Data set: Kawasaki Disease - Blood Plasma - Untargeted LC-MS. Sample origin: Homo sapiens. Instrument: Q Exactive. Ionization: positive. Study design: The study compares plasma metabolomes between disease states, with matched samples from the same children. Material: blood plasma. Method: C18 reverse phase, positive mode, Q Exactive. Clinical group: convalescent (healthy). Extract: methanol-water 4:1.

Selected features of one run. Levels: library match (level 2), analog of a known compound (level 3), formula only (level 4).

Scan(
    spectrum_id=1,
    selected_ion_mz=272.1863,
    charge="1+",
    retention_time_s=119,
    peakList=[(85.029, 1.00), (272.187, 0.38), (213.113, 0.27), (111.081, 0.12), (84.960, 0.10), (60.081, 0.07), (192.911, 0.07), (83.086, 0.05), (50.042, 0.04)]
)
acylcarnitine; CAR 7:1; C14H25NO4; [M+H]+.
Assigned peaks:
- 272.187 C14H26NO4+ precursor
- 213.113 C11H17O4+ (C3H9N lost)
- 111.081 C7H11O+ (C7H15NO3 lost)
- 85.029 C4H5O2+ (C10H21NO2 lost)
- 83.086 C6H11+ (C8H15NO4 lost)
- 60.081 C3H10N+

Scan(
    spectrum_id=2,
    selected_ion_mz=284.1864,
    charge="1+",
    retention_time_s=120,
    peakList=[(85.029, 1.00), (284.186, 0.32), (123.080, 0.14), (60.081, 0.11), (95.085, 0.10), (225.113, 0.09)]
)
CAR 8:2, C15H25NO4, [M+H]+; acylcarnitine by its class-specific fragments.
Assigned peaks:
- 284.186 C15H26NO4+ precursor
- 225.113 C12H17O4+ (C3H9N lost)
- 123.080 C8H11O+ (C7H15NO3 lost)
- 95.085 C7H11+ (C8H15NO4 lost)
- 85.029 C4H5O2+ (C11H21NO2 lost)
- 60.081 C3H10N+

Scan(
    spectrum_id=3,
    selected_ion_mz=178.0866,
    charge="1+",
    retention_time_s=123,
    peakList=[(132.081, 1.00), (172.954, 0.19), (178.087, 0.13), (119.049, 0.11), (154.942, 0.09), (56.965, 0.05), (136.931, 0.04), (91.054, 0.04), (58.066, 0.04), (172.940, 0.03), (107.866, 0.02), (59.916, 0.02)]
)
Ion C10H12NO2+, likely [M+H]+ of C10H11NO2; structure open. (p = 0.92).
Assigned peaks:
- 178.087 C10H12NO2+ precursor
- 132.081 C9H10N+ (CH2O2 lost)
- 119.049 C8H7O+ (C2H5NO lost)
- 91.054 C7H7+ (C3H5NO2 lost)
Ranked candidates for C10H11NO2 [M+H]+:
- 0.11 1,2,3,4-Tetrahydroisoquinoline-3-carboxylic acid, O=C(O)C1Cc2ccccc2CN1
- 0.03 O=C(O)C1NCCc2ccccc21
- 0.86 not listed

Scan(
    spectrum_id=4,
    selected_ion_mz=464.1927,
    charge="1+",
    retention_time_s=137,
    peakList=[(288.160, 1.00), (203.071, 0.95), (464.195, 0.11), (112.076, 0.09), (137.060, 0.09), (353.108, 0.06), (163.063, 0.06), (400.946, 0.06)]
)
Ion C23H30NO9+, likely [M+H]+ of C23H29NO9; structure open. Likely class: Organooxygen compounds. (p = 0.98).
Assigned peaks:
- 464.195 C23H30NO9+ precursor
- 288.160 C17H22NO3+ (C6H8O6 lost)
- 203.071 C12H11O3+
- 137.060 C8H9O2+
- 112.076 C6H10NO+
Ranked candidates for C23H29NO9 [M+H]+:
- 0.21 COc1cc(C=CC=CC(=O)N2CCCCC2)ccc1OC1OC(C(=O)O)C(O)C(O)C1O (in silico)
- 0.03 COc1ccc(C=CC=CC(=O)N2CCCCC2)cc1OC1OC(C(=O)O)C(O)C(O)C1O (in silico)
- 0.76 not listed

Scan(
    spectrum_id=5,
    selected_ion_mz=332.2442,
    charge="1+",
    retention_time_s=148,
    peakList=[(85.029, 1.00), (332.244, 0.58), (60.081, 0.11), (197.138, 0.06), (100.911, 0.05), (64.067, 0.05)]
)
[M+H]+ of CAR 10:0;O, C17H33NO5 (rule-based lipid annotation).
Assigned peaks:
- 332.244 C17H34NO5+ precursor
- 85.029 C4H5O2+
- 60.081 C3H10N+

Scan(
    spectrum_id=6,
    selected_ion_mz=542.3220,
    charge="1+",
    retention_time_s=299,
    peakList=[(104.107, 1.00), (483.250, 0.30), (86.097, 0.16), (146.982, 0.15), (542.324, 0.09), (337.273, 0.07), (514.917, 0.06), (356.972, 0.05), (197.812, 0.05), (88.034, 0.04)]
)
Ion C26H50NNaO7P+, likely [M+Na]+ of C26H50NO7P; structure open. Likely class: Glycerophospholipids. (p = 0.99).
Assigned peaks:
- 542.324 C26H50NNaO7P+ precursor
- 483.250 C23H41NaO7P+ (C3H9N lost)
- 146.982 C2H5NaO4P+
- 104.107 C5H14NO+
- 86.097 C5H12N+

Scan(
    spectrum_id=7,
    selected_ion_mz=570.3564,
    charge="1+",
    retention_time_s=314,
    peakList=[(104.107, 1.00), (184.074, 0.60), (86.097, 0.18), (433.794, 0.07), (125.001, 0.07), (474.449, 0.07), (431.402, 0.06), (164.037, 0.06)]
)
LPC 22:5, C30H52NO7P, [M+H]+; lysophosphatidylcholine by its class-specific fragments.
Assigned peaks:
- 184.074 C5H15NO4P+
- 125.001 C2H6O4P+
- 104.107 C5H14NO+
- 86.097 C5H12N+

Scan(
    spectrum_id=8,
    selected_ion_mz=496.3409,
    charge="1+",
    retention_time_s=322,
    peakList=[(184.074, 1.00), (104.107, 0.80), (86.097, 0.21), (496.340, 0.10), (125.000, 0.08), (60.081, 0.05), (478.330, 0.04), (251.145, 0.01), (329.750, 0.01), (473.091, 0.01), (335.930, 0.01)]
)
lysophosphatidylcholine; LPC 16:0; C24H50NO7P; [M+H]+. Branching and the place of the chain on the backbone are not determined.
Assigned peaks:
- 496.340 C24H51NO7P+ precursor
- 478.330 C24H49NO6P+ (H2O lost)
- 184.074 C5H15NO4P+
- 125.000 C2H6O4P+
- 104.107 C5H14NO+
- 86.097 C5H12N+
- 60.081 C3H10N+

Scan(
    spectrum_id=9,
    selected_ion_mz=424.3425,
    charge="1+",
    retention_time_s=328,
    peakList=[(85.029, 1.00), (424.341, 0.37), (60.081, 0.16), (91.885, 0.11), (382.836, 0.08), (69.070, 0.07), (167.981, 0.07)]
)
The ion is C25H46NO4+. Likely class: Fatty Acyls. (p = 1.00).
Assigned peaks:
- 424.341 C25H46NO4+ precursor
- 85.029 C4H5O2+
- 69.070 C5H9+
- 60.081 C3H10N+

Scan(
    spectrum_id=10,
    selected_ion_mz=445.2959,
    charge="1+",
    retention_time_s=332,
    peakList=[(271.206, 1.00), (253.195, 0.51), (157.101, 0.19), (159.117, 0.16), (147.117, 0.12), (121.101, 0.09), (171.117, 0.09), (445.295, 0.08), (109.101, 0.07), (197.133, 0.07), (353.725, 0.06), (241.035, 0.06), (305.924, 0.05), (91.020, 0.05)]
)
Ion C27H41O5+, likely [M+H]+ of C27H40O5; structure open. Likely class: Steroids and steroid derivatives. (p = 0.96).
Assigned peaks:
- 445.295 C27H41O5+ precursor
- 271.206 C19H27O+ (C8H14O4 lost)
- 253.195 C19H25+ (C8H16O5 lost)
- 197.133 C15H17+
- 171.117 C13H15+
- 159.117 C12H15+
- 157.101 C12H13+
- 147.117 C11H15+
- 121.101 C9H13+
- 109.101 C8H13+

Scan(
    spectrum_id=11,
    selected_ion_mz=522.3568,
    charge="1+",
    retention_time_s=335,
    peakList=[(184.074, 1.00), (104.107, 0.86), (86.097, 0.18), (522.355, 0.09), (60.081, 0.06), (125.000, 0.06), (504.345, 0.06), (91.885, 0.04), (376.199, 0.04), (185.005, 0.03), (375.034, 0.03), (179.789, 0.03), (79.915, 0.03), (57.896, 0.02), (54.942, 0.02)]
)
[M+H]+ of LPC 18:1, C26H52NO7P (rule-based lipid annotation). The chain is known only by its carbons and double bonds.
Assigned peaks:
- 522.355 C26H53NO7P+ precursor
- 504.345 C26H51NO6P+ (H2O lost)
- 184.074 C5H15NO4P+
- 125.000 C2H6O4P+
- 104.107 C5H14NO+
- 86.097 C5H12N+
- 60.081 C3H10N+

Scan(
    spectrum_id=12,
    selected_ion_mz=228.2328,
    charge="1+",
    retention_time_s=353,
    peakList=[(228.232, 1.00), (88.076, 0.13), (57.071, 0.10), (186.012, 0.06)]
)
Ion C14H30NO+, likely [M+H]+ of C14H29NO; structure open. (p = 0.93).
Assigned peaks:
- 228.232 C14H30NO+ precursor
- 88.076 C4H10NO+ (C10H20 lost)
- 57.071 C4H9+ (C10H21NO lost)
Ranked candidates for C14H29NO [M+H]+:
- 0.38 Tetradecanamide, CCCCCCCCCCCCCC(N)=O
- 0.06 4-decylmorpholine, CCCCCCCCCCN1CCOCC1
- 0.06 CC(=O)NCCCCCCCCCC(C)C (in silico)
- 0.50 not listed

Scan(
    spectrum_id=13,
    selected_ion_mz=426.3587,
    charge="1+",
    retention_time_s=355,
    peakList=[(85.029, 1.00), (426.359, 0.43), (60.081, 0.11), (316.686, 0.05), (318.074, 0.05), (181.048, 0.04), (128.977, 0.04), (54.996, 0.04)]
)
The ion is C25H48NO4+. Likely class: Fatty Acyls. (p = 0.92).
Assigned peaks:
- 426.359 C25H48NO4+ precursor
- 85.029 C4H5O2+
- 60.081 C3H10N+

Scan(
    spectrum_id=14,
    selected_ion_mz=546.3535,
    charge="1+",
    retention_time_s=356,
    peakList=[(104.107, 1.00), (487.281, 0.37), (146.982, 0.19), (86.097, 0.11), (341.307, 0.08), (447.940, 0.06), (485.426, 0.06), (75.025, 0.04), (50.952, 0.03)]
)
Lipid LPC 18:0 (C26H54NO7P, [M+Na]+), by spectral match. The spectrum gives chain length, not branching or attachment site. (lysophosphatidylcholine).
Assigned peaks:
- 487.281 C23H45NaO7P+ (C3H9N lost)
- 341.307 C21H41O3+
- 146.982 C2H5NaO4P+
- 104.107 C5H14NO+
- 86.097 C5H12N+

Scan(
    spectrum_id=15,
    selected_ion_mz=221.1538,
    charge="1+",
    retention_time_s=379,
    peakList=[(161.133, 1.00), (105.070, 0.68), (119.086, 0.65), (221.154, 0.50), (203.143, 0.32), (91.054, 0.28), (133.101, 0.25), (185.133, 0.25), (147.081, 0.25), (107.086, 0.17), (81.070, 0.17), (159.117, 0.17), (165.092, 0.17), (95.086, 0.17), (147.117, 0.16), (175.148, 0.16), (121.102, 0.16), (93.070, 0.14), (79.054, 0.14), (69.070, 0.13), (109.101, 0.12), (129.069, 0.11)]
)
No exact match. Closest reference: 8a-methyl-3,5-dimethylidene-dodecahydronaphtho[2,3-b]furan-2-one, C=C1C(=O)OC2CC3(C)CCCC(=C)C3CC12 ([M+H]+ 233.1536), shifted by -12.0000 (-C). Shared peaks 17, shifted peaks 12. So [M+H]+ of C14H20O2. The link is tentative.
Assigned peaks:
- 221.154 C14H21O2+ precursor
- 203.143 C14H19O+ (H2O lost)
- 185.133 C14H17+ (2 H2O lost)
- 175.148 C13H19+ (CH2O2 lost)
- 165.092 C10H13O2+ (C4H8 lost)
- 161.133 C12H17+ (C2H4O2 lost)
- 159.117 C12H15+ (C2H6O2 lost)
- 147.117 C11H15+ (C3H6O2 lost)
- 147.081 C10H11O+ (C4H10O lost)
- 133.101 C10H13+ (C4H8O2 lost)
- 121.102 C9H13+ (C5H8O2 lost)
- 119.086 C9H11+ (C5H10O2 lost)
- 109.101 C8H13+ (C6H8O2 lost)
- 107.086 C8H11+ (C6H10O2 lost)
- 105.070 C8H9+ (C6H12O2 lost)
- 95.086 C7H11+ (C7H10O2 lost)
- 93.070 C7H9+ (C7H12O2 lost)
- 91.054 C7H7+ (C7H14O2 lost)
- 81.070 C6H9+ (C8H12O2 lost)
- 79.054 C6H7+ (C8H14O2 lost)
- 69.070 C5H9+ (C9H12O2 lost)

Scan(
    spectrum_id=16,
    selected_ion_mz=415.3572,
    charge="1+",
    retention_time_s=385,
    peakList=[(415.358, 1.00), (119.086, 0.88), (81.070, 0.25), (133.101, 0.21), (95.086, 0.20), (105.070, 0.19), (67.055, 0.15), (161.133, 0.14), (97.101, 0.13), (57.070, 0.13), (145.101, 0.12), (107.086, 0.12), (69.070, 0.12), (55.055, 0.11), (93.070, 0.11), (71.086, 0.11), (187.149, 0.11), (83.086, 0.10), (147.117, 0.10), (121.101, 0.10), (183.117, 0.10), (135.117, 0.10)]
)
The ion is C28H47O2+. (p = 0.95).
Assigned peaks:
- 415.358 C28H47O2+ precursor
- 187.149 C14H19+
- 183.117 C14H15+
- 161.133 C12H17+
- 147.117 C11H15+
- 145.101 C11H13+
- 135.117 C10H15+
- 133.101 C10H13+
- 121.101 C9H13+
- 119.086 C9H11+
- 107.086 C8H11+
- 105.070 C8H9+
- 97.101 C7H13+
- 95.086 C7H11+
- 93.070 C7H9+
- 83.086 C6H11+
- 81.070 C6H9+
- 71.086 C5H11+
- 69.070 C5H9+
- 67.055 C5H7+
- 57.070 C4H9+
- 55.055 C4H7+

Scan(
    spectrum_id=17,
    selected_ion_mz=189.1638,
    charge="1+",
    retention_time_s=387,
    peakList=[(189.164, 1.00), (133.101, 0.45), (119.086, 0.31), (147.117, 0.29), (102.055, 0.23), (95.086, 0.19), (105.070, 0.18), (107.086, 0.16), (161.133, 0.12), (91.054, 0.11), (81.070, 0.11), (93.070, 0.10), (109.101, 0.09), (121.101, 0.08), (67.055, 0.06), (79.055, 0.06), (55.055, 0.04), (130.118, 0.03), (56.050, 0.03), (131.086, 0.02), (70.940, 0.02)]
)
The ion is C14H21+. (p = 1.00).
Assigned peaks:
- 189.164 C14H21+ precursor
- 161.133 C12H17+ (C2H4 lost)
- 147.117 C11H15+ (C3H6 lost)
- 133.101 C10H13+ (C4H8 lost)
- 131.086 C10H11+ (C4H10 lost)
- 121.101 C9H13+ (C5H8 lost)
- 119.086 C9H11+ (C5H10 lost)
- 109.101 C8H13+ (C6H8 lost)
- 107.086 C8H11+ (C6H10 lost)
- 105.070 C8H9+ (C6H12 lost)
- 95.086 C7H11+ (C7H10 lost)
- 93.070 C7H9+ (C7H12 lost)
- 91.054 C7H7+ (C7H14 lost)
- 81.070 C6H9+ (C8H12 lost)
- 79.055 C6H7+ (C8H14 lost)
- 67.055 C5H7+ (C9H14 lost)
- 55.055 C4H7+ (C10H14 lost)
Ranked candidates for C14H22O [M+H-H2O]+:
- 0.09 C=C(C)C1CCC2(C)CCC(O)C=C2C1
- 0.03 CC1(O)CCC2C=CCC3C(C21)C3(C)C (in silico)
- 0.03 CC1=CC2(C=CC(C)O2)C(C(C)C)CC1
- 0.85 not listed

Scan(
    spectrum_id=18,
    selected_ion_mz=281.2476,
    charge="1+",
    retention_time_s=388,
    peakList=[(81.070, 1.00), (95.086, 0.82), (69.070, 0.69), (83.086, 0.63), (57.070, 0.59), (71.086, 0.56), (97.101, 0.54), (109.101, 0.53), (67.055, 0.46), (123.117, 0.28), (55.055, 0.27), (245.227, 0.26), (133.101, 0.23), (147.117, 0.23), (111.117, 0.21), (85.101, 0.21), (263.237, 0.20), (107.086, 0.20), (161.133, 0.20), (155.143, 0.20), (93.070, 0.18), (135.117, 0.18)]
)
The ion is C18H33O2+. Likely class: Fatty Acyls. (p = 1.00).
Assigned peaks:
- 263.237 C18H31O+ (H2O lost)
- 245.227 C18H29+ (2 H2O lost)
- 155.143 C10H19O+ (C8H14O lost)
- 147.117 C11H15+ (C7H18O2 lost)
- 135.117 C10H15+ (C8H18O2 lost)
- 133.101 C10H13+ (C8H20O2 lost)
- 123.117 C9H15+ (C9H18O2 lost)
- 111.117 C8H15+ (C10H18O2 lost)
- 109.101 C8H13+ (C10H20O2 lost)
- 107.086 C8H11+ (C10H22O2 lost)
- 97.101 C7H13+ (C11H20O2 lost)
- 95.086 C7H11+ (C11H22O2 lost)
- 93.070 C7H9+ (C11H24O2 lost)
- 85.101 C6H13+ (C12H20O2 lost)
- 83.086 C6H11+ (C12H22O2 lost)
- 81.070 C6H9+
- 71.086 C5H11+
- 69.070 C5H9+
- 67.055 C5H7+
- 57.070 C4H9+
- 55.055 C4H7+
